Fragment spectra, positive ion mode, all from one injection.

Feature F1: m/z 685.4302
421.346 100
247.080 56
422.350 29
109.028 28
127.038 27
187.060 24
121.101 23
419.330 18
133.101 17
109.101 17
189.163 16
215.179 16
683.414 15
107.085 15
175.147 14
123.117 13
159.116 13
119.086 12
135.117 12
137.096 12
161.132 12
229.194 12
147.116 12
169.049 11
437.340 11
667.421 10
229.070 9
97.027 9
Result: The ion is C40H61O9+. RT = 9.8 min.
Fragment ions: 97.027 C5H5O2+ | 107.085 C8H11+ | 109.028 C6H5O2+ | 109.101 C8H13+ | 119.086 C9H11+ | 121.101 C9H13+ | 123.117 C9H15+ | 127.038 C6H7O3+ | 133.101 C10H13+ | 135.117 C10H15+ | 137.096 C9H13O+ | 147.116 C11H15+ | 159.116 C12H15+ | 161.132 C12H17+ | 169.049 C8H9O4+ | 175.147 C13H19+ | 187.060 C8H11O5+ | 189.163 C14H21+ | 215.179 C16H23+ | 229.070 C10H13O6+ | 229.194 C17H25+ | 247.080 C10H15O7+ | 419.330 C30H43O+ | 421.346 C30H45O+ | 437.340 C30H45O2+ | 667.421 C40H59O8+ (H2O lost)

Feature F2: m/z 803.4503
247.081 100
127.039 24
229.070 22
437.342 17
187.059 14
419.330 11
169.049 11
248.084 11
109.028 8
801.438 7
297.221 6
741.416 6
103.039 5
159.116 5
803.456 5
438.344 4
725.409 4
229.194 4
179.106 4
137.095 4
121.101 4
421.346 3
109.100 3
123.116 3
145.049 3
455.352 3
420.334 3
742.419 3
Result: The ion is C44H67O13+. RT = 10.0 min.
Fragment ions: 103.039 C4H7O3+ | 109.028 C6H5O2+ | 127.039 C6H7O3+ | 137.095 C9H13O+ | 159.116 C12H15+ | 169.049 C8H9O4+ | 179.106 C11H15O2+ | 187.059 C8H11O5+ | 229.070 C10H13O6+ | 229.194 C17H25+ | 247.081 C10H15O7+ | 297.221 C21H29O+ | 419.330 C30H43O+ | 437.342 C30H45O2+ | 725.409 C38H61O13+ (C6H6 lost) | 741.416 C42H61O11+ (C2H6O2 lost) | 803.456 precursor

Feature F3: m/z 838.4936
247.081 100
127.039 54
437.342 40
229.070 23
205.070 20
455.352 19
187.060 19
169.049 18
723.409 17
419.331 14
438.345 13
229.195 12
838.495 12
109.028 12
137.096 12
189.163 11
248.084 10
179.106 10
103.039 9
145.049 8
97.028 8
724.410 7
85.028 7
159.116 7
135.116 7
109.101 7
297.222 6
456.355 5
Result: C44H72NO14+; most likely C44H68O14 as [M+NH4]+. No structure assigned. Likely class: Prenol lipids. RT = 10.0 min.
Fragment ions: 85.028 C4H5O2+ | 97.028 C5H5O2+ | 103.039 C4H7O3+ | 109.028 C6H5O2+ | 109.101 C8H13+ | 127.039 C6H7O3+ | 135.116 C10H15+ | 137.096 C9H13O+ | 145.049 C6H9O4+ | 159.116 C12H15+ | 169.049 C8H9O4+ | 179.106 C11H15O2+ | 187.060 C8H11O5+ | 189.163 C14H21+ | 205.070 C8H13O6+ | 229.070 C10H13O6+ | 229.195 C17H25+ | 247.081 C10H15O7+ | 297.222 C21H29O+ | 419.331 C30H43O+ | 437.342 C30H45O2+ | 455.352 C30H47O3+ | 723.409 C42H59O10+ | 838.495 precursor

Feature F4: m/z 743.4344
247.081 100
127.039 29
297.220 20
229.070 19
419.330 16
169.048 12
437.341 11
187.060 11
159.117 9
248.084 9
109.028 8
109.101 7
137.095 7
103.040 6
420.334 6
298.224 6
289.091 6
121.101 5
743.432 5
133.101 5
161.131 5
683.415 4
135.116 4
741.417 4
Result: The ion is C42H63O11+. RT = 10.1 min.
Fragment ions: 103.040 C4H7O3+ | 109.028 C6H5O2+ | 109.101 C8H13+ | 121.101 C9H13+ | 127.039 C6H7O3+ | 133.101 C10H13+ | 137.095 C9H13O+ | 159.117 C12H15+ | 161.131 C12H17+ | 169.048 C8H9O4+ | 187.060 C8H11O5+ | 229.070 C10H13O6+ | 247.081 C10H15O7+ | 289.091 C12H17O8+ | 297.220 C21H29O+ | 419.330 C30H43O+ | 437.341 C30H45O2+ | 683.415 C40H59O9+ (C2H4O2 lost) | 743.432 precursor

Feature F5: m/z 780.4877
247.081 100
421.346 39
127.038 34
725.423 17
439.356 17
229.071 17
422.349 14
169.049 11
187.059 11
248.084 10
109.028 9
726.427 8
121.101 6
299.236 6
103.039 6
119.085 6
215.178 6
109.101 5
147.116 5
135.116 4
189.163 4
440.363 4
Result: C42H70NO12+; most likely C42H66O12 as [M+NH4]+. No structure assigned. Likely class: Prenol lipids. RT = 10.1 min.
Fragment ions: 103.039 C4H7O3+ | 109.028 C6H5O2+ | 109.101 C8H13+ | 119.085 C9H11+ | 121.101 C9H13+ | 127.038 C6H7O3+ | 135.116 C10H15+ | 147.116 C11H15+ | 169.049 C8H9O4+ | 187.059 C8H11O5+ | 189.163 C14H21+ | 215.178 C16H23+ | 229.071 C10H13O6+ | 247.081 C10H15O7+ | 299.236 C21H31O+ | 421.346 C30H45O+ | 439.356 C30H47O2+

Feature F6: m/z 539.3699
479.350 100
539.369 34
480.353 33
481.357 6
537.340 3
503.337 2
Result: C32H52NaO5+; most likely C32H52O5 as [M+Na]+. No structure assigned. RT = 10.3 min

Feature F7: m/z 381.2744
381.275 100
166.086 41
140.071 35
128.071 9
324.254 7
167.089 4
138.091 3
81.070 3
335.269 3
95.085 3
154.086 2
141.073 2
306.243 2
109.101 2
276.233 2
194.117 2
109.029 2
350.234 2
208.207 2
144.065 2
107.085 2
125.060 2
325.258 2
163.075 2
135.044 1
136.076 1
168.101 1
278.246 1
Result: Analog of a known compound (CCCCCCCCCCCC(=O)c1c(O)c(C)n(C)c1O); mass difference +71.0371, +C3H5NO. That gives C21H36N2O4 ([M+H]+). Treat the relationship as a lead only. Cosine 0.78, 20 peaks. RT = 10.5 min.
Fragment ions: 81.070 C6H9+ | 95.085 C7H11+ | 107.085 C8H11+ | 109.029 C6H5O2+ | 109.101 C8H13+ | 125.060 C7H9O2+ | 128.071 C6H10NO2+ | 135.044 C8H7O2+ | 138.091 C8H12NO+ | 140.071 C7H10NO2+ | 154.086 C8H12NO2+ | 163.075 C10H11O2+ | 166.086 C9H12NO2+ | 168.101 C9H14NO2+ | 194.117 C11H16NO2+ | 335.269 C20H35N2O2+ (CH2O2 lost) | 381.275 precursor

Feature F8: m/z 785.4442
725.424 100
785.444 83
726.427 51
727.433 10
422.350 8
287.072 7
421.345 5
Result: C42H66NaO12+; most likely C42H66O12 as [M+Na]+. No structure assigned. Likely class: Prenol lipids. RT = 10.6 min.
Fragment ions: 287.072 C10H16NaO8+ | 785.444 precursor

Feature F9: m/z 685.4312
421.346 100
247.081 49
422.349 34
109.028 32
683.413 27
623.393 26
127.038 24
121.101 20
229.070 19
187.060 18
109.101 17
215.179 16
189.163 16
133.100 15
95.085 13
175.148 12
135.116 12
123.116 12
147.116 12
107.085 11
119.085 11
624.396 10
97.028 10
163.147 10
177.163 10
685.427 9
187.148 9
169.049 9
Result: The ion is C40H61O9+. RT = 10.6 min.
Fragment ions: 95.085 C7H11+ | 97.028 C5H5O2+ | 107.085 C8H11+ | 109.028 C6H5O2+ | 109.101 C8H13+ | 119.085 C9H11+ | 121.101 C9H13+ | 123.116 C9H15+ | 127.038 C6H7O3+ | 133.100 C10H13+ | 135.116 C10H15+ | 147.116 C11H15+ | 163.147 C12H19+ | 169.049 C8H9O4+ | 175.148 C13H19+ | 177.163 C13H21+ | 187.060 C8H11O5+ | 187.148 C14H19+ | 189.163 C14H21+ | 215.179 C16H23+ | 229.070 C10H13O6+ | 247.081 C10H15O7+ | 421.346 C30H45O+ | 623.393 C38H55O7+ (C2H6O2 lost) | 685.427 precursor

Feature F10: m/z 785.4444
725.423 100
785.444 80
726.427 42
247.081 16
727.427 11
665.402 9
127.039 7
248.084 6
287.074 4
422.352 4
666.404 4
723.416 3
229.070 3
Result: C42H66NaO12+; most likely C42H66O12 as [M+Na]+. No structure assigned. Likely class: Prenol lipids. RT = 11.1 min.
Fragment ions: 127.039 C6H7O3+ | 247.081 C10H15O7+ | 785.444 precursor

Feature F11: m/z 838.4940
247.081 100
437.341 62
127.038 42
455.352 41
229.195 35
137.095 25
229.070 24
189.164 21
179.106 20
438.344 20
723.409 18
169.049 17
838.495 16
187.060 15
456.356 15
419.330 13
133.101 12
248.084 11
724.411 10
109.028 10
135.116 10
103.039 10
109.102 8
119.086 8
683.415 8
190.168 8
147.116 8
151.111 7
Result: C44H72NO14+; most likely C44H68O14 as [M+NH4]+. No structure assigned. Likely class: Prenol lipids. RT = 11.3 min.
Fragment ions: 103.039 C4H7O3+ | 109.028 C6H5O2+ | 109.102 C8H13+ | 119.086 C9H11+ | 127.038 C6H7O3+ | 133.101 C10H13+ | 135.116 C10H15+ | 137.095 C9H13O+ | 147.116 C11H15+ | 151.111 C10H15O+ | 169.049 C8H9O4+ | 179.106 C11H15O2+ | 187.060 C8H11O5+ | 189.164 C14H21+ | 229.070 C10H13O6+ | 229.195 C17H25+ | 247.081 C10H15O7+ | 419.330 C30H43O+ | 437.341 C30H45O2+ | 455.352 C30H47O3+ | 683.415 C33H63O14+ | 723.409 C42H59O10+ | 838.495 precursor

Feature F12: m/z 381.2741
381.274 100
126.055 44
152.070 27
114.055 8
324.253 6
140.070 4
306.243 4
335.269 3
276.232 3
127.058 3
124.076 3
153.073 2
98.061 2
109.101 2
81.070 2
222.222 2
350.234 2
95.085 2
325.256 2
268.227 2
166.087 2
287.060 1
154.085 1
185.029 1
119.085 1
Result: C21H37N2O4+; most likely C21H36N2O4 as [M+H]+. No structure assigned. RT = 11.3 min.
Fragment ions: 81.070 C6H9+ | 98.061 C5H8NO+ | 109.101 C8H13+ | 114.055 C5H8NO2+ | 124.076 C7H10NO+ | 126.055 C6H8NO2+ | 140.070 C7H10NO2+ | 152.070 C8H10NO2+ | 222.222 C15H28N+ | 276.232 C18H30NO+ | 306.243 C19H32NO2+ (C2H5NO2 lost) | 324.253 C19H34NO3+ (C2H3NO lost) | 335.269 C20H35N2O2+ (CH2O2 lost) | 350.234 C20H32NO4+ (CH5N lost) | 381.274 precursor

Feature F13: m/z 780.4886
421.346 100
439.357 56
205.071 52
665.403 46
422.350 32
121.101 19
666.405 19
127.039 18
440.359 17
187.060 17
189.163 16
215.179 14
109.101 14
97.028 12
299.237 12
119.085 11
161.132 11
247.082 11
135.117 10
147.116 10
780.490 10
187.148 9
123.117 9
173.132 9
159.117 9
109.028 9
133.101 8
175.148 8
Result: C42H70NO12+; most likely C42H66O12 as [M+NH4]+. No structure assigned. Likely class: Prenol lipids. RT = 11.4 min.
Fragment ions: 97.028 C5H5O2+ | 109.028 C6H5O2+ | 109.101 C8H13+ | 119.085 C9H11+ | 121.101 C9H13+ | 123.117 C9H15+ | 127.039 C6H7O3+ | 133.101 C10H13+ | 135.117 C10H15+ | 147.116 C11H15+ | 159.117 C12H15+ | 161.132 C12H17+ | 173.132 C13H17+ | 175.148 C13H19+ | 187.060 C8H11O5+ | 187.148 C14H19+ | 189.163 C14H21+ | 205.071 C8H13O6+ | 215.179 C16H23+ | 247.082 C10H15O7+ | 299.237 C21H31O+ | 421.346 C30H45O+ | 439.357 C30H47O2+ | 665.403 C40H57O8+ | 780.490 precursor

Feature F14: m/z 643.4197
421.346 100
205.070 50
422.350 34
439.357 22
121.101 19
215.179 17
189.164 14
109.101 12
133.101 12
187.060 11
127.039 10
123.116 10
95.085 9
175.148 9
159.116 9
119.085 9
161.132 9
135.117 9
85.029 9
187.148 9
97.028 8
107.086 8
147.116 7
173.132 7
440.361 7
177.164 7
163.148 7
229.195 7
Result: The ion is C38H59O8+. RT = 11.4 min.
Fragment ions: 85.029 C4H5O2+ | 95.085 C7H11+ | 97.028 C5H5O2+ | 107.086 C8H11+ | 109.101 C8H13+ | 119.085 C9H11+ | 121.101 C9H13+ | 123.116 C9H15+ | 127.039 C6H7O3+ | 133.101 C10H13+ | 135.117 C10H15+ | 147.116 C11H15+ | 159.116 C12H15+ | 161.132 C12H17+ | 163.148 C12H19+ | 173.132 C13H17+ | 175.148 C13H19+ | 177.164 C13H21+ | 187.060 C8H11O5+ | 187.148 C14H19+ | 189.164 C14H21+ | 205.070 C8H13O6+ | 215.179 C16H23+ | 229.195 C17H25+ | 421.346 C30H45O+ | 439.357 C30H47O2+

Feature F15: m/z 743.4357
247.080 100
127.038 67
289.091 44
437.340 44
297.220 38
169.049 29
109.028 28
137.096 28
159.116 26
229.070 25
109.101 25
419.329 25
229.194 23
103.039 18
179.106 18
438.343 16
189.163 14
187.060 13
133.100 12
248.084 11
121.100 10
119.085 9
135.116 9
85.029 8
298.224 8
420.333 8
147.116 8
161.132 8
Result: The ion is C42H63O11+. RT = 11.9 min.
Fragment ions: 85.029 C4H5O2+ | 103.039 C4H7O3+ | 109.028 C6H5O2+ | 109.101 C8H13+ | 119.085 C9H11+ | 121.100 C9H13+ | 127.038 C6H7O3+ | 133.100 C10H13+ | 135.116 C10H15+ | 137.096 C9H13O+ | 147.116 C11H15+ | 159.116 C12H15+ | 161.132 C12H17+ | 169.049 C8H9O4+ | 179.106 C11H15O2+ | 187.060 C8H11O5+ | 189.163 C14H21+ | 229.070 C10H13O6+ | 229.194 C17H25+ | 247.080 C10H15O7+ | 289.091 C12H17O8+ | 297.220 C21H29O+ | 419.329 C30H43O+ | 437.340 C30H45O2+

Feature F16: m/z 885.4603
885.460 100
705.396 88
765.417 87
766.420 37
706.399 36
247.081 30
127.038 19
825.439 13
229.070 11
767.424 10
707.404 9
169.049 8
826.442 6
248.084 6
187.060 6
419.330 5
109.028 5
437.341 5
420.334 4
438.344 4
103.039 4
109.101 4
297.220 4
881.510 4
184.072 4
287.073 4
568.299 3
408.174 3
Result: C46H70NaO15+; most likely C46H70O15 as [M+Na]+. No structure assigned. RT = 12.0 min.
Fragment ions: 103.039 C4H7O3+ | 109.028 C6H5O2+ | 109.101 C8H13+ | 127.038 C6H7O3+ | 169.049 C8H9O4+ | 187.060 C8H11O5+ | 229.070 C10H13O6+ | 247.081 C10H15O7+ | 705.396 C40H58NaO9+ | 885.460 precursor

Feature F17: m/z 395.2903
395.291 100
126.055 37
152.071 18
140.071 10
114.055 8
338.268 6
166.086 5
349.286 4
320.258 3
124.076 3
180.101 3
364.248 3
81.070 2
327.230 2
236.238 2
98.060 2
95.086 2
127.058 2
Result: The ion is C22H39N2O4+. RT = 12.0 min.
Fragment ions: 81.070 C6H9+ | 95.086 C7H11+ | 98.060 C5H8NO+ | 114.055 C5H8NO2+ | 124.076 C7H10NO+ | 126.055 C6H8NO2+ | 140.071 C7H10NO2+ | 152.071 C8H10NO2+ | 166.086 C9H12NO2+ | 180.101 C10H14NO2+ | 236.238 C16H30N+ | 320.258 C20H34NO2+ (C2H5NO2 lost) | 338.268 C20H36NO3+ (C2H3NO lost) | 349.286 C21H37N2O2+ (CH2O2 lost) | 364.248 C21H34NO4+ (CH5N lost) | 395.291 precursor

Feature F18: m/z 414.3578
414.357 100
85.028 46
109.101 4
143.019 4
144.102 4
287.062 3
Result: The ion is C24H48NO4+. Likely class: Fatty Acyls. RT = 12.1 min.
Fragment ions: 85.028 C4H5O2+ | 109.101 C8H13+ | 144.102 C7H14NO2+ | 414.357 precursor

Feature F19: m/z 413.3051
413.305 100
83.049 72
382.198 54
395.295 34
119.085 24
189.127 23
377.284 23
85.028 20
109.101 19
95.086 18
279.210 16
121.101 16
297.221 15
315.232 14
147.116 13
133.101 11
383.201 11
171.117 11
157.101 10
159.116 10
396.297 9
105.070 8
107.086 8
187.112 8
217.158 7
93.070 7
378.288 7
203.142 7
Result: The ion is C27H41O3+. Likely class: Steroids and steroid derivatives. RT = 12.4 min.
Fragment ions: 83.049 C5H7O+ | 85.028 C4H5O2+ | 93.070 C7H9+ | 95.086 C7H11+ | 105.070 C8H9+ | 107.086 C8H11+ | 109.101 C8H13+ | 119.085 C9H11+ | 121.101 C9H13+ | 133.101 C10H13+ | 147.116 C11H15+ | 157.101 C12H13+ | 159.116 C12H15+ | 171.117 C13H15+ | 187.112 C13H15O+ | 189.127 C13H17O+ | 203.142 C14H19O+ | 217.158 C15H21O+ | 279.210 C21H27+ | 297.221 C21H29O+ | 315.232 C21H31O2+ (C6H10O lost) | 377.284 C27H37O+ (2 H2O lost) | 395.295 C27H39O2+ (H2O lost) | 413.305 precursor

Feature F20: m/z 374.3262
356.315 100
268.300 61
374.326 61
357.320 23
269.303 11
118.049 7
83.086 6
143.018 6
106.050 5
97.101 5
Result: C21H44NO4+; most likely C21H43NO4 as [M+H]+. No structure assigned. RT = 12.6 min.
Fragment ions: 83.086 C6H11+ | 97.101 C7H13+ | 106.050 C3H8NO3+ | 118.049 C4H8NO3+ | 268.300 C18H38N+ | 356.315 C21H42NO3+ (H2O lost) | 374.326 precursor

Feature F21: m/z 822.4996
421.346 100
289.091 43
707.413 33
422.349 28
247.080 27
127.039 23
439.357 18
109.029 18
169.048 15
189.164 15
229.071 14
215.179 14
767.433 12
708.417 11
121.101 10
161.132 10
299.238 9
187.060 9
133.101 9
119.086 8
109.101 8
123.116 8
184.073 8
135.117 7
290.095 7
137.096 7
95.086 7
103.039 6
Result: C44H72NO13+; most likely C44H68O13 as [M+NH4]+. No structure assigned. Likely class: Prenol lipids. RT = 12.6 min.
Fragment ions: 95.086 C7H11+ | 103.039 C4H7O3+ | 109.029 C6H5O2+ | 109.101 C8H13+ | 119.086 C9H11+ | 121.101 C9H13+ | 123.116 C9H15+ | 127.039 C6H7O3+ | 133.101 C10H13+ | 135.117 C10H15+ | 137.096 C9H13O+ | 161.132 C12H17+ | 169.048 C8H9O4+ | 187.060 C8H11O5+ | 189.164 C14H21+ | 215.179 C16H23+ | 229.071 C10H13O6+ | 247.080 C10H15O7+ | 289.091 C12H17O8+ | 299.238 C21H31O+ | 421.346 C30H45O+ | 439.357 C30H47O2+ | 707.413 C42H59O9+

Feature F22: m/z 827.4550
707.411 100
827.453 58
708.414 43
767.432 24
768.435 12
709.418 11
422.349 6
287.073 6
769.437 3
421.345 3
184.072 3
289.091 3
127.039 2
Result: C44H68NaO13+; most likely C44H68O13 as [M+Na]+. No structure assigned. Likely class: Prenol lipids. RT = 12.6 min.
Fragment ions: 287.073 C10H16NaO8+ | 767.432 C42H64NaO11+ (C2H4O2 lost) | 827.453 precursor

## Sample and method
Sample origin: Melophlus (sponge)
Extract: dichloromethane-methanol (1:1)
Method: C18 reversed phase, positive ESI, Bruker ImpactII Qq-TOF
Material: frozen sponge tissue
Setting: Guam
Study: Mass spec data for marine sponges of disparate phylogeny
